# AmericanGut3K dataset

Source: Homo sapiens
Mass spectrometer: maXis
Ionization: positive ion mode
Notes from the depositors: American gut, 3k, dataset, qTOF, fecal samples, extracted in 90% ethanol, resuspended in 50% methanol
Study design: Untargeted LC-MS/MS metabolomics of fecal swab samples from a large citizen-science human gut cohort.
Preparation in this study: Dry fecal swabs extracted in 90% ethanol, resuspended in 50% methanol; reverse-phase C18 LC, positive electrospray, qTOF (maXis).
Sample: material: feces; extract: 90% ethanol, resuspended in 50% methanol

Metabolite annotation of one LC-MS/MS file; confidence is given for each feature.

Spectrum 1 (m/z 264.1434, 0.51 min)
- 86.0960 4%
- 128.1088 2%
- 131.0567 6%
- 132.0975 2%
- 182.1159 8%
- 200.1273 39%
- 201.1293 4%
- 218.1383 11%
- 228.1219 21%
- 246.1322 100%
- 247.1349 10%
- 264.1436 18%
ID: Ion C11H22NO6+, likely [M+H]+ of C11H21NO6; structure open. Likely class: Carboxylic acids and derivatives.
Candidates for C11H21NO6 [M+H]+, with the chance of each: 0.19 CC(C)CC(NCC(=O)C(O)C(O)CO)C(=O)O | 0.11 CC(C)CC(NCC1(O)OCC(O)C1O)C(=O)O (in silico) | 0.04 CCC(C)C(NCC(=O)C(O)C(O)CO)C(=O)O | 0.66 something else
Fragment ions: m/z 264.1436 precursor | m/z 246.1322 C11H20NO5+ | m/z 228.1219 C11H18NO4+ | m/z 218.1383 C10H20NO4+ | m/z 200.1273 C10H18NO3+

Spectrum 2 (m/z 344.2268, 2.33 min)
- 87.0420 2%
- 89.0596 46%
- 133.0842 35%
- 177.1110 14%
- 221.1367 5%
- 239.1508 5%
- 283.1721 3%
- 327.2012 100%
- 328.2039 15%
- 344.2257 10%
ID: Best structure, with high confidence: heptaethylene glycol, OCCOCCOCCOCCOCCOCCOCCO (C14H30O8, [M+NH4]+). Likely class: Organooxygen compounds.
Candidates for C14H30O8 [M+NH4]+, with the chance of each: 0.97 heptaethylene glycol, OCCOCCOCCOCCOCCOCCOCCO | 0.03 something else
Fragment ions: m/z 344.2257 precursor | m/z 327.2012 C14H31O8+ | m/z 177.1110 C8H17O4+ from *CCOCCOCCOCCO | m/z 89.0596 C4H9O2+ from *CCOCCO

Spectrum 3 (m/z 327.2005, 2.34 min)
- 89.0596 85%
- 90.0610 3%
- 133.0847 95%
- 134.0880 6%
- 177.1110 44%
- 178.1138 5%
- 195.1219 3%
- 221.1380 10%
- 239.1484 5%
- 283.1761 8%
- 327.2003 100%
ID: Composition C14H31O8+; not identified further. Likely class: Organooxygen compounds.
Fragment ions: m/z 327.2003 precursor | m/z 283.1761 C12H27O7+ | m/z 239.1484 C10H23O6+ | m/z 221.1380 C10H21O5+ | m/z 177.1110 C8H17O4+ | m/z 133.0847 C6H13O3+ | m/z 89.0596 C4H9O2+

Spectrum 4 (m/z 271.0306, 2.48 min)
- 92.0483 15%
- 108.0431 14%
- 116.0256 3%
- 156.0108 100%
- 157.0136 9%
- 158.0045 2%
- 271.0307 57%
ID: Neutral formula C9H10N4O2S2 ([M+H]+); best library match sulfamethizole, SMILES Cc1nnc(NS(=O)(=O)c2ccc(N)cc2)s1. Belongs to Benzenoids > Benzene and substituted derivatives.
Fragment ions: m/z 271.0307 precursor | m/z 156.0108 C6H6NO2S+ from *S(=O)(=O)c1ccc(N)cc1 | m/z 108.0431 C4H4N4+• | m/z 92.0483 C6H6N+ from *c1ccc(N)cc1

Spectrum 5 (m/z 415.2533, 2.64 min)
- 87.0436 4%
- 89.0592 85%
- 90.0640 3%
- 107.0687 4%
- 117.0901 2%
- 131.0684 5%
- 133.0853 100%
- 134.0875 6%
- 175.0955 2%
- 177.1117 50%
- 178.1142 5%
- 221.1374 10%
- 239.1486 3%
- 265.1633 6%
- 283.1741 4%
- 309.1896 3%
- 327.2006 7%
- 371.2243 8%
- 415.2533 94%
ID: Level 2: Nonaethylene glycol | C18H38O10 | [M+H]+ | C(COCCOCCOCCOCCOCCO)OCCOCCOCCO. Compound class: Organic oxygen compounds > Organooxygen compounds.
Fragment ions: m/z 415.2533 precursor | m/z 327.2006 C14H31O8+ from *OCCOCCOCCOCCOCCOCCOCCO | m/z 309.1896 C14H29O7+ from *CCOCCOCCOCCOCCOCCOCCO | m/z 283.1741 C12H27O7+ from *OCCOCCOCCOCCOCCOCCO | m/z 265.1633 C12H25O6+ from *CCOCCOCCOCCOCCOCCO | m/z 239.1486 C10H23O6+ from *OCCOCCOCCOCCOCCO | m/z 221.1374 C10H21O5+ from *CCOCCOCCOCCOCCO | m/z 177.1117 C8H17O4+ from *CCOCCOCCOCCO | m/z 175.0955 C8H15O4+ | m/z 133.0853 C6H13O3+ from *CCOCCOCCO | m/z 89.0592 C4H9O2+ from *CCOCCO | m/z 87.0436 C4H7O2+

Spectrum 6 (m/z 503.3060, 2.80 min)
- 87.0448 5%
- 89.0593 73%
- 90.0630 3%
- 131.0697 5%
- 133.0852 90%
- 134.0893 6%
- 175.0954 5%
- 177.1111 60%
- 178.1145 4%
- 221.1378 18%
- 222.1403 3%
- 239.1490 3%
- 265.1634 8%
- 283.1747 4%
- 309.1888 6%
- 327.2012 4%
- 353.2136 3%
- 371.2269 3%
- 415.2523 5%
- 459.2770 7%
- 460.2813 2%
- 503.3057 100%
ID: Level 2: undecaethylene glycol | C22H46O12 | [M+H]+ | OCCOCCOCCOCCOCCOCCOCCOCCOCCOCCOCCO. Compound class: Organooxygen compounds.
Fragment ions: m/z 503.3057 precursor | m/z 327.2012 C14H31O8+ from *OCCOCCOCCOCCOCCOCCOCCO | m/z 283.1747 C12H27O7+ from *OCCOCCOCCOCCOCCOCCO | m/z 265.1634 C12H25O6+ from *CCOCCOCCOCCOCCOCCO | m/z 239.1490 C10H23O6+ from *OCCOCCOCCOCCOCCO | m/z 221.1378 C10H21O5+ from *CCOCCOCCOCCOCCO | m/z 177.1111 C8H17O4+ from *CCOCCOCCOCCO | m/z 175.0954 C8H15O4+ | m/z 133.0852 C6H13O3+ from *CCOCCOCCO | m/z 131.0697 C6H11O3+ | m/z 89.0593 C4H9O2+ from *CCOCCO | m/z 87.0448 C4H7O2+

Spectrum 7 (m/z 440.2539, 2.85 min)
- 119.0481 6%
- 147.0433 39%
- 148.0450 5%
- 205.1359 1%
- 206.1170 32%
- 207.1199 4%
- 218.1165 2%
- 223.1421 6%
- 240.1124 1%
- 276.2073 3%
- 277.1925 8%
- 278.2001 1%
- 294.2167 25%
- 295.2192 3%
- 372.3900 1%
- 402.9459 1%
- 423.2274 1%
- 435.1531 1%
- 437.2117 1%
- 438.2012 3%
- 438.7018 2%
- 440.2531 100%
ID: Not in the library, but it fragments like Dicoumaroyl Spermidine (O=C(C=Cc1ccc(O)cc1)NCCCCNCCCNC(=O)C=Cc1ccc(O)cc1) offset by +2.0157 = +H2. Ion C25H34N3O4+, neutral C25H33N3O4. The formula is firmer than the structure.
Fragment ions: m/z 440.2531 precursor | m/z 423.2274 C25H31N2O4+ | m/z 294.2167 C16H28N3O2+ | m/z 276.2073 C16H26N3O+ | m/z 206.1170 C12H16NO2+ | m/z 147.0433 C9H7O2+ | m/z 119.0481 C8H7O+

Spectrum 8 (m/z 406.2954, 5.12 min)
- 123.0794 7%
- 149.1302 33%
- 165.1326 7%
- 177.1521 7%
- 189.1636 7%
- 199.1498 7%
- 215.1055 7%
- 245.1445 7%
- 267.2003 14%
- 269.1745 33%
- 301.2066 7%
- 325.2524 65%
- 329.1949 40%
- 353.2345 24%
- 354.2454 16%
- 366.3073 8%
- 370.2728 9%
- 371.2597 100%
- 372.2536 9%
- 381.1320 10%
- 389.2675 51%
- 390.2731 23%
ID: Composition C24H40NO4+; not identified further. Likely class: Steroids and steroid derivatives.
Candidates for C24H36O4 [M+NH4]+, with the chance of each: 0.19 3,12-Diketocholanic acid, CC(CCC(=O)O)C1CCC2C3CCC4CC(=O)CCC4(C)C3CC(=O)C12C | 0.05 3,7-Diketocholanic acid, CC(CCC(=O)O)C1CCC2C3C(=O)CC4CC(=O)CCC4(C)C3CCC12C | 0.76 something else
Fragment ions: m/z 389.2675 C24H37O4+ | m/z 372.2536 C23H34NO3+ | m/z 371.2597 C24H35O3+ | m/z 370.2728 C24H36NO2+ | m/z 325.2524 C23H33O+ | m/z 269.1745 C15H25O4+ | m/z 215.1055 C14H15O2+ | m/z 189.1636 C14H21+ | m/z 123.0794 C8H11O+

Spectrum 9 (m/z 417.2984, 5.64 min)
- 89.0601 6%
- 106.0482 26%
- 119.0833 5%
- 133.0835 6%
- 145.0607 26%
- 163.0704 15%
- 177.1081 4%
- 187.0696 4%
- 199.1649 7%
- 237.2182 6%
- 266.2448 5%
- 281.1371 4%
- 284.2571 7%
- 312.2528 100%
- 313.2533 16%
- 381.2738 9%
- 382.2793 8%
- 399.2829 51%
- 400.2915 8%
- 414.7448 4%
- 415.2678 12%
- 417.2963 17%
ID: Ion C21H41N2O6+, likely [M+H]+ of C21H40N2O6; structure open. Likely class: Carboxylic acids and derivatives.
Candidates for C21H40N2O6 [M+H]+, with the chance of each: 0.20 CCCCCCCCCCCCCC(O)CC(=O)NCC(=O)NC(CO)C(=O)O (in silico) | 0.04 CC(C)CCCCCCCCCCC(O)CC(=O)NCC(=O)NC(CO)C(=O)O (in silico) | 0.76 something else
Fragment ions: m/z 417.2963 precursor | m/z 399.2829 C21H39N2O5+ | m/z 381.2738 C21H37N2O4+ | m/z 312.2528 C18H34NO3+ | m/z 284.2571 C17H34NO2+ | m/z 163.0704 C5H11N2O4+ | m/z 145.0607 C5H9N2O3+

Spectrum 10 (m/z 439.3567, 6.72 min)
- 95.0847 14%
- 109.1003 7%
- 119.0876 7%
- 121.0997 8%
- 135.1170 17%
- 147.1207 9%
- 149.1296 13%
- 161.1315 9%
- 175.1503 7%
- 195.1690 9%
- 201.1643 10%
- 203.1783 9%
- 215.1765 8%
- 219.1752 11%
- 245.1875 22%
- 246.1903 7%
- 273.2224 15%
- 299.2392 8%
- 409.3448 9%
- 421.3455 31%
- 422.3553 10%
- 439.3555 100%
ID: Composition C30H47O2+; not identified further.
Fragment ions: m/z 439.3555 precursor | m/z 422.3553 C30H46O+• | m/z 421.3455 C30H45O+ | m/z 409.3448 C29H45O+ | m/z 273.2224 C19H29O+ | m/z 219.1752 C15H23O+ | m/z 203.1783 C15H23+ | m/z 201.1643 C15H21+ | m/z 161.1315 C12H17+ | m/z 135.1170 C10H15+ | m/z 109.1003 C8H13+ | m/z 95.0847 C7H11+

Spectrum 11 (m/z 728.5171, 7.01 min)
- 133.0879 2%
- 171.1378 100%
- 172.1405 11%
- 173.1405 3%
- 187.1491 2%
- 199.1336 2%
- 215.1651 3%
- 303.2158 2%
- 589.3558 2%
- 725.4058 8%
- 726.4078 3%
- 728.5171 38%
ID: Ion C36H74NO13+, likely [M+NH4]+ of C36H70O13; structure open.
Candidates for C36H70O13 [M+NH4]+, with the chance of each: 0.45 CCCCCCCC(=O)OCCOCCOCCOCCOCCOCCOCCOCCOCCOCCOC(=O)CCCCCCC | 0.15 CCCCCCCC(=O)OCCOCCOCCOCCOCCOCCOCCOCCOCCOCCOC(=O)C(CC)CCCC | 0.04 CCCCC(CC)C(=O)OCCOCCOCCOCCOCCOCCOCCOCCOCCOCCOC(=O)C(CC)CCCC | 0.36 something else
Fragment ions: m/z 728.5171 precursor | m/z 171.1378 C10H19O2+

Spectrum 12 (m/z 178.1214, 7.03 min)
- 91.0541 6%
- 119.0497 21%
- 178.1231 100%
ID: Composition C11H16NO+; not identified further.
Fragment ions: m/z 178.1231 precursor | m/z 119.0497 C8H7O+ | m/z 91.0541 C7H7+

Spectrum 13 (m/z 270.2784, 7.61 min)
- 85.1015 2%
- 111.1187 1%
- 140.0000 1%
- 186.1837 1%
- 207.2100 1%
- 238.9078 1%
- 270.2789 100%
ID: Composition C17H36NO+; not identified further.
Candidates for C17H35NO [M+H]+, with the chance of each: 0.11 Capsi-amide, CC(=O)NCCCCCCCCCCCCC(C)C | 0.04 N-(2-methyltetradecan-3-yl)acetamide, CCCCCCCCCCCC(NC(C)=O)C(C)C | 0.03 CCN(CCCC(C)(C)C1COC1)CCC(C)(C)C | 0.82 something else
Fragment ions: m/z 270.2789 precursor | m/z 207.2100 C15H27+ | m/z 186.1837 C11H24NO+ | m/z 85.1015 C6H13+

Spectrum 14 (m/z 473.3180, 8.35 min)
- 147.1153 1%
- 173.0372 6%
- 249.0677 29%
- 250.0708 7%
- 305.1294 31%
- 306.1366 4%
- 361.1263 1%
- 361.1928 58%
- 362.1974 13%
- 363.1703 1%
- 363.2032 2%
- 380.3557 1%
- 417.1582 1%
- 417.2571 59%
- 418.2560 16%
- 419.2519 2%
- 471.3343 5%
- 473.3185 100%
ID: Ion C29H46O3P+, likely [M+H]+ of C29H45O3P; structure open. Likely class: Benzene and substituted derivatives.
Candidates for C29H45O3P [M+H]+, with the chance of each: 0.25 CC(C)(C)c1ccc(OP(C)(=O)Oc2ccc(C(C)(C)C)cc2C(C)(C)C)c(C(C)(C)C)c1 | 0.14 bis(2,4-ditert-butylphenyl) methyl phosphite, COP(Oc1ccc(C(C)(C)C)cc1C(C)(C)C)Oc1ccc(C(C)(C)C)cc1C(C)(C)C | 0.11 Cc1cc(C(C)(C)C)c(OP(O)Oc2ccc(C(C)(C)C)cc2C(C)(C)C)c(C(C)(C)C)c1 | 0.50 something else
Fragment ions: m/z 473.3185 precursor | m/z 417.2571 C25H38O3P+ | m/z 361.1928 C21H30O3P+ | m/z 305.1294 C17H22O3P+ | m/z 249.0677 C13H14O3P+

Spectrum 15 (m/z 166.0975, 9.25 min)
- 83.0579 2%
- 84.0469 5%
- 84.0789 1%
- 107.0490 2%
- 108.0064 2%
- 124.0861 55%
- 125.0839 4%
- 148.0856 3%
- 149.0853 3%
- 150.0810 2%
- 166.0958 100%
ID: Ion C8H12N3O+, likely [M+H]+ of C8H11N3O; structure open. Likely class: Organonitrogen compounds.
Candidates for C8H11N3O [M+H]+, with the chance of each: 0.05 N-(4,6-dimethylpyrimidin-2-yl)acetamide, CC(=O)Nc1nc(C)cc(C)n1 | 0.05 N-(2,5-dimethylpyrimidin-4-yl)acetamide, CC(=O)Nc1nc(C)ncc1C (in silico) | 0.90 something else
Fragment ions: m/z 166.0958 precursor | m/z 148.0856 C8H10N3+ | m/z 124.0861 C6H10N3+
